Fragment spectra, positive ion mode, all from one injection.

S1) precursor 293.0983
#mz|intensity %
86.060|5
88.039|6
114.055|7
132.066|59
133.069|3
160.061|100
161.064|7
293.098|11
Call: EDTA, C10H16N2O8, [M+H]+, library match (level 2). SMILES O=C(O)CN(CCN(CC(=O)O)CC(=O)O)CC(=O)O Regioisomers cannot be ruled out by MS2. It comes off at 4.9 min.
Assigned peaks: m/z 86.060 C4H8NO+; m/z 88.039 C3H6NO2+; m/z 114.055 C5H8NO2+; m/z 132.066 C5H10NO3+; m/z 160.061 C6H10NO4+ (piece *CCN(CC(=O)O)CC(=O)O); m/z 293.098 precursor

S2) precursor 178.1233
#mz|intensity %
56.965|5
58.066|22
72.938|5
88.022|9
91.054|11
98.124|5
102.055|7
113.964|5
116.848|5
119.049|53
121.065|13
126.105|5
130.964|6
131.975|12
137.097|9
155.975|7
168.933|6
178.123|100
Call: Ion formula C11H16NO+; adduct and structure open. It comes off at 5.2 min.
Assigned peaks: m/z 58.066 C3H8N+; m/z 91.054 C7H7+ loss of C4H9NO; m/z 119.049 C8H7O+ loss of C3H9N; m/z 121.065 C8H9O+ loss of C3H7N; m/z 137.097 C9H13O+ loss of C2H3N; m/z 178.123 precursor

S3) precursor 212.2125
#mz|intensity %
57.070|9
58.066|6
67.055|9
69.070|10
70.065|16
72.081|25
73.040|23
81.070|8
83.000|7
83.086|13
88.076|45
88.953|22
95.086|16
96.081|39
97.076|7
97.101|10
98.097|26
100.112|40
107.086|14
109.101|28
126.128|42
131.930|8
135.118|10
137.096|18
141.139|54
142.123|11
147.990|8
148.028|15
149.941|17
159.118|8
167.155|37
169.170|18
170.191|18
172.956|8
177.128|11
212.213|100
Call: Ion formula C12H26N3+; adduct and structure open. Another ion of the same compound would help confirm this. It comes off at 5.5 min.
Assigned peaks: m/z 57.070 C4H9+; m/z 58.066 C3H8N+; m/z 67.055 C5H7+; m/z 69.070 C5H9+; m/z 70.065 C4H8N+; m/z 72.081 C4H10N+; m/z 81.070 C6H9+; m/z 83.086 C6H11+; m/z 95.086 C7H11+; m/z 96.081 C6H10N+; m/z 97.076 C5H9N2+; m/z 97.101 C7H13+; m/z 98.097 C6H12N+; m/z 100.112 C6H14N+; m/z 107.086 C8H11+; m/z 109.101 C8H13+; m/z 126.128 C8H16N+ loss of C4H10N2; m/z 141.139 C8H17N2+ loss of C4H9N; m/z 167.155 C10H19N2+ loss of C2H7N; m/z 169.170 C10H21N2+ loss of C2H5N; m/z 170.191 C11H24N+ loss of CH2N2; m/z 212.213 precursor

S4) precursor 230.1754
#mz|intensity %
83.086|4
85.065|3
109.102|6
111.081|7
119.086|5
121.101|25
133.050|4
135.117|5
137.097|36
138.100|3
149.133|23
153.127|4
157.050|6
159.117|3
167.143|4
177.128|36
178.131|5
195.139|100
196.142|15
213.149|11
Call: C12H24NO3+; most likely C12H20O3 as [M+NH4]+. No structure assigned. It comes off at 4.7 min.
Assigned peaks: m/z 83.086 C6H11+; m/z 109.102 C8H13+; m/z 111.081 C7H11O+; m/z 119.086 C9H11+; m/z 121.101 C9H13+; m/z 135.117 C10H15+ loss of C2H9NO3; m/z 137.097 C9H13O+ loss of C3H11NO2; m/z 149.133 C11H17+ loss of CH7NO3; m/z 153.127 C10H17O+ loss of C2H7NO2; m/z 167.143 C11H19O+ loss of CH5NO2; m/z 177.128 C12H17O+ loss of 2 H2O + NH3; m/z 195.139 C12H19O2+ loss of H2O + NH3; m/z 213.149 C12H21O3+ loss of NH3

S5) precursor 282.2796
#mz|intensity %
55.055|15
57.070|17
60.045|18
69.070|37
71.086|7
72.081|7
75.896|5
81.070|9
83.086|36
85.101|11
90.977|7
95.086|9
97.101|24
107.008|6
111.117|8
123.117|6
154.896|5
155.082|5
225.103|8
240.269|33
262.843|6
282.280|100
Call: Ion formula C18H36NO+; adduct and structure open. It comes off at 5.5 min.
Candidates, with the chance of each: N-[(E)-hexadec-2-enyl]acetamide, CCCCCCCCCCCCCC=CCNC(C)=O as [M+H]+ (0.38); N-[(2S,3R)-3-hydroxyhexadecan-2-yl]acetamide, CCCCCCCCCCCCCC(O)C(C)NC(C)=O as [M+H-H2O]+ (0.08); something else (0.54)
Assigned peaks: m/z 55.055 C4H7+; m/z 57.070 C4H9+; m/z 60.045 C2H6NO+; m/z 69.070 C5H9+; m/z 71.086 C5H11+; m/z 72.081 C4H10N+; m/z 81.070 C6H9+; m/z 83.086 C6H11+; m/z 85.101 C6H13+; m/z 95.086 C7H11+; m/z 97.101 C7H13+; m/z 111.117 C8H15+; m/z 123.117 C9H15+; m/z 240.269 C16H34N+ loss of C2H2O; m/z 282.280 precursor

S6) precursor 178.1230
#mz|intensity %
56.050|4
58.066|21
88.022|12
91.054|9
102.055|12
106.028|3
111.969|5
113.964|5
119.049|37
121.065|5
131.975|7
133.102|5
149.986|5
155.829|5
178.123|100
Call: Ion formula C11H16NO+; adduct and structure open. It comes off at 4.8 min.
Candidates for C11H16NO [M]+, with the chance of each: (2-formylphenyl)methyl-trimethylazanium, C[N+](C)(C)Cc1ccccc1C=O (0.19); [(E)-2-(4-hydroxyphenyl)ethenyl]-trimethylazanium, C[N+](C)(C)C=Cc1ccc(O)cc1 (0.09); (3-formylphenyl)methyl-trimethylazanium, C[N+](C)(C)Cc1cccc(C=O)c1 (0.05); trimethyl(phenacyl)azanium, C[N+](C)(C)CC(=O)c1ccccc1 (0.04); something else (0.63)
Assigned peaks: m/z 56.050 C3H6N+; m/z 58.066 C3H8N+; m/z 91.054 C7H7+ loss of C4H9NO; m/z 119.049 C8H7O+ loss of C3H9N; m/z 121.065 C8H9O+ loss of C3H7N; m/z 133.102 C10H13+ loss of CH3NO; m/z 178.123 precursor

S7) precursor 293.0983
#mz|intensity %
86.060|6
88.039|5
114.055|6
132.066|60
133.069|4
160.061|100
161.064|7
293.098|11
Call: Level 2: EDTA | C10H16N2O8 | [M+H]+ | O=C(O)CN(CCN(CC(=O)O)CC(=O)O)CC(=O)O. It comes off at 5.2 min.
Assigned peaks: m/z 86.060 C4H8NO+; m/z 88.039 C3H6NO2+; m/z 114.055 C5H8NO2+; m/z 132.066 C5H10NO3+; m/z 160.061 C6H10NO4+ (piece *CCN(CC(=O)O)CC(=O)O); m/z 293.098 precursor

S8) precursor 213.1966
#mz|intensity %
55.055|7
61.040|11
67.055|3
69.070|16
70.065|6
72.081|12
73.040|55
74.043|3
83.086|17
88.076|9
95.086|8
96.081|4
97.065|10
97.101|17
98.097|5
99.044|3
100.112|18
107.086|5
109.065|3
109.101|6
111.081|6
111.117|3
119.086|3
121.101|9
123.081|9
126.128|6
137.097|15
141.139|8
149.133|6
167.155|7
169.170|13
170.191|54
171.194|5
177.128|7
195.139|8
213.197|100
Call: C12H25N2O+; most likely C12H24N2O as [M+H]+. No structure assigned. It comes off at 4.7 min.
Assigned peaks: m/z 55.055 C4H7+; m/z 67.055 C5H7+; m/z 69.070 C5H9+; m/z 70.065 C4H8N+; m/z 72.081 C4H10N+; m/z 73.040 C2H5N2O+; m/z 83.086 C6H11+; m/z 88.076 C4H10NO+; m/z 95.086 C7H11+; m/z 96.081 C6H10N+; m/z 97.065 C6H9O+; m/z 97.101 C7H13+; m/z 98.097 C6H12N+; m/z 100.112 C6H14N+; m/z 107.086 C8H11+; m/z 109.065 C7H9O+; m/z 109.101 C8H13+; m/z 111.081 C7H11O+; m/z 111.117 C8H15+; m/z 121.101 C9H13+ loss of C3H12N2O; m/z 126.128 C8H16N+ loss of C4H9NO; m/z 141.139 C8H17N2+ loss of C4H8O; m/z 149.133 C11H17+ loss of CH8N2O; m/z 167.155 C10H19N2+ loss of C2H6O; m/z 169.170 C10H21N2+ loss of C2H4O; m/z 170.191 C11H24N+ loss of HNCO; m/z 213.197 precursor

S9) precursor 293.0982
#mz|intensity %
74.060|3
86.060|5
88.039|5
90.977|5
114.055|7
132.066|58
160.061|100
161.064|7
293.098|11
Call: [M+H]+, C10H16N2O8, OC(=O)CN(CCN(CC(=O)O)CC(=O)O)CC(=O)O, EDTA [level 2]. It comes off at 5.4 min.
Assigned peaks: m/z 74.060 C3H8NO+; m/z 86.060 C4H8NO+; m/z 88.039 C3H6NO2+; m/z 114.055 C5H8NO2+; m/z 132.066 C5H10NO3+; m/z 160.061 C6H10NO4+ (piece *CCN(CC(=O)O)CC(=O)O); m/z 293.098 precursor

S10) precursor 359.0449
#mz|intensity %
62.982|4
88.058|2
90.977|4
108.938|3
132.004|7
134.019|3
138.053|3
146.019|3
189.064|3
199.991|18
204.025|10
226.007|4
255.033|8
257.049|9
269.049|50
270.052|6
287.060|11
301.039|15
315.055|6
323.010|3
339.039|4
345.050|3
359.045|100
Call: Not annotated. It comes off at 4.7 min.

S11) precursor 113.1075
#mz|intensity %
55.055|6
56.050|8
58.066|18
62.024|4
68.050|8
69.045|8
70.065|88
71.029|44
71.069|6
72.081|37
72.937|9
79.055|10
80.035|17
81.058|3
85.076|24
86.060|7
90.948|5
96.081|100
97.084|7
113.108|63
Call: Ion formula C6H13N2+; adduct and structure open. It comes off at 4.5 min.
Assigned peaks: m/z 55.055 C4H7+ loss of C2H6N2; m/z 56.050 C3H6N+ loss of C3H7N; m/z 58.066 C3H8N+ loss of C3H5N; m/z 68.050 C4H6N+ loss of C2H7N; m/z 69.045 C3H5N2+ loss of C3H8; m/z 70.065 C4H8N+ loss of C2H5N; m/z 72.081 C4H10N+ loss of C2H3N; m/z 85.076 C4H9N2+ loss of C2H4; m/z 96.081 C6H10N+ loss of NH3; m/z 113.108 precursor

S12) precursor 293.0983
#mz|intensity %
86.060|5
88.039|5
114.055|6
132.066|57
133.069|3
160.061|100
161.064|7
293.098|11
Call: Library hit: EDTA; C10H16N2O8; [M+H]+; O=C(O)CN(CCN(CC(=O)O)CC(=O)O)CC(=O)O. Stereochemistry is not determined. It comes off at 5.1 min.
Assigned peaks: m/z 86.060 C4H8NO+; m/z 88.039 C3H6NO2+; m/z 114.055 C5H8NO2+; m/z 132.066 C5H10NO3+; m/z 160.061 C6H10NO4+ (piece *CCN(CC(=O)O)CC(=O)O); m/z 293.098 precursor

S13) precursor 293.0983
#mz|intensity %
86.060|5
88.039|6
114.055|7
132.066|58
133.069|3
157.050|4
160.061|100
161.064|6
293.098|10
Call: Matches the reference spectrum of EDTA. Formula C10H16N2O8, ion [M+H]+, structure O=C(O)CN(CCN(CC(=O)O)CC(=O)O)CC(=O)O. It comes off at 4.7 min.
Assigned peaks: m/z 86.060 C4H8NO+; m/z 88.039 C3H6NO2+; m/z 114.055 C5H8NO2+; m/z 132.066 C5H10NO3+; m/z 160.061 C6H10NO4+ (piece *CCN(CC(=O)O)CC(=O)O); m/z 293.098 precursor

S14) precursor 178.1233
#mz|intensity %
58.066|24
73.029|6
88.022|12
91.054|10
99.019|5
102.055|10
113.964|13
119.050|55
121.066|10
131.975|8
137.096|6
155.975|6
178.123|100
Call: Ion formula C11H16NO+; adduct and structure open. It comes off at 5.5 min.
Candidates for C11H16NO [M]+, with the chance of each: trimethyl(phenacyl)azanium, C[N+](C)(C)CC(=O)c1ccccc1 (0.26); (2-formylphenyl)methyl-trimethylazanium, C[N+](C)(C)Cc1ccccc1C=O (0.20); (3-formylphenyl)methyl-trimethylazanium, C[N+](C)(C)Cc1cccc(C=O)c1 (0.13); [(E)-2-(4-hydroxyphenyl)ethenyl]-trimethylazanium, C[N+](C)(C)C=Cc1ccc(O)cc1 (0.12); (4-formylphenyl)methyl-trimethylazanium, C[N+](C)(C)Cc1ccc(C=O)cc1 (0.05); something else (0.24)
Assigned peaks: m/z 58.066 C3H8N+; m/z 91.054 C7H7+ loss of C4H9NO; m/z 119.050 C8H7O+ loss of C3H9N; m/z 121.066 C8H9O+ loss of C3H7N; m/z 137.096 C9H13O+ loss of C2H3N; m/z 178.123 precursor

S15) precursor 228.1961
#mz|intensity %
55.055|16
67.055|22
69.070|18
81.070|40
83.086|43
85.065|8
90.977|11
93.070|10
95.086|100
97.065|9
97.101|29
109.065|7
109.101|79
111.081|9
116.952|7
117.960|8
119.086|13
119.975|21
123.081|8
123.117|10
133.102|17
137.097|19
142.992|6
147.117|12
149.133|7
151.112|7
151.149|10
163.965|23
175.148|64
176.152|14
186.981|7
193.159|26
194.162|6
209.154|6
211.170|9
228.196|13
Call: Ion formula C13H26NO2+; adduct and structure open. It comes off at 5.1 min.
Assigned peaks: m/z 55.055 C4H7+; m/z 67.055 C5H7+; m/z 69.070 C5H9+; m/z 81.070 C6H9+; m/z 83.086 C6H11+; m/z 85.065 C5H9O+; m/z 93.070 C7H9+; m/z 95.086 C7H11+; m/z 97.065 C6H9O+; m/z 97.101 C7H13+; m/z 109.065 C7H9O+; m/z 109.101 C8H13+; m/z 111.081 C7H11O+; m/z 119.086 C9H11+; m/z 123.081 C8H11O+; m/z 123.117 C9H15+; m/z 133.102 C10H13+ loss of C3H13NO2; m/z 147.117 C11H15+ loss of C2H11NO2; m/z 149.133 C11H17+ loss of C2H9NO2; m/z 151.112 C10H15O+ loss of C3H11NO; m/z 151.149 C11H19+ loss of C2H7NO2; m/z 175.148 C13H19+ loss of 2 H2O + NH3; m/z 193.159 C13H21O+ loss of H2O + NH3; m/z 211.170 C13H23O2+ loss of NH3; m/z 228.196 precursor

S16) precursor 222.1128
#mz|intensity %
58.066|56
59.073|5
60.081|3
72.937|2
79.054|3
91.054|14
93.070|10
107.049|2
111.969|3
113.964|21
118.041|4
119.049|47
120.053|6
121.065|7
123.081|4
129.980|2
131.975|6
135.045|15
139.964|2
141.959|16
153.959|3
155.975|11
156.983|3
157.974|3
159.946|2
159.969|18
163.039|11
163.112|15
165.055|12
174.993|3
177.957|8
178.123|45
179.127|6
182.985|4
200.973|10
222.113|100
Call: Ion formula C12H16NO3+; adduct and structure open. It comes off at 4.7 min.
Assigned peaks: m/z 58.066 C3H8N+; m/z 60.081 C3H10N+; m/z 79.054 C6H7+; m/z 91.054 C7H7+; m/z 93.070 C7H9+; m/z 119.049 C8H7O+; m/z 121.065 C8H9O+; m/z 123.081 C8H11O+ loss of C4H5NO2; m/z 135.045 C8H7O2+ loss of C4H9NO; m/z 163.039 C9H7O3+ loss of C3H9N; m/z 163.112 C11H15O+ loss of CHNO2; m/z 165.055 C9H9O3+ loss of C3H7N; m/z 178.123 C11H16NO+ loss of CO2; m/z 222.113 precursor

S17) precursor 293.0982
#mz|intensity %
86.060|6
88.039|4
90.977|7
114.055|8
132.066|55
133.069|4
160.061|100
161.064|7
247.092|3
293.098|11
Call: EDTA, C10H16N2O8, [M+H]+, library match (level 2). SMILES O=C(O)CN(CCN(CC(=O)O)CC(=O)O)CC(=O)O No standard was run, so an isomer is possible. It comes off at 5.6 min.
Assigned peaks: m/z 86.060 C4H8NO+; m/z 88.039 C3H6NO2+; m/z 114.055 C5H8NO2+; m/z 132.066 C5H10NO3+; m/z 160.061 C6H10NO4+ (piece *CCN(CC(=O)O)CC(=O)O); m/z 247.092 C9H15N2O6+ loss of CH2O2; m/z 293.098 precursor

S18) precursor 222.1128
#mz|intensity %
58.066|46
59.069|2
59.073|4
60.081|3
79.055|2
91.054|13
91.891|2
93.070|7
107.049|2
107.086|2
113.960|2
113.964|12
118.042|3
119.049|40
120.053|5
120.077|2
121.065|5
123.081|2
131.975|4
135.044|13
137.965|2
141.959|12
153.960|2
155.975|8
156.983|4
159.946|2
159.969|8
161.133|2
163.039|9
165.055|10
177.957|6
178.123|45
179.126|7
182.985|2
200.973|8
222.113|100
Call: Ion formula C12H16NO3+; adduct and structure open. It comes off at 4.5 min.
Assigned peaks: m/z 58.066 C3H8N+; m/z 60.081 C3H10N+; m/z 79.055 C6H7+; m/z 91.054 C7H7+; m/z 93.070 C7H9+; m/z 107.086 C8H11+; m/z 119.049 C8H7O+; m/z 121.065 C8H9O+; m/z 135.044 C8H7O2+ loss of C4H9NO; m/z 163.039 C9H7O3+ loss of C3H9N; m/z 165.055 C9H9O3+ loss of C3H7N; m/z 178.123 C11H16NO+ loss of CO2; m/z 222.113 precursor

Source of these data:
Organism: Rattus norvegicus
Mass spectrometer: Q Exactive
Sex: female
Title: Nicotine Feeding Response Metabolomics
Keywords: nicotine, untargetted metabolomics
Repository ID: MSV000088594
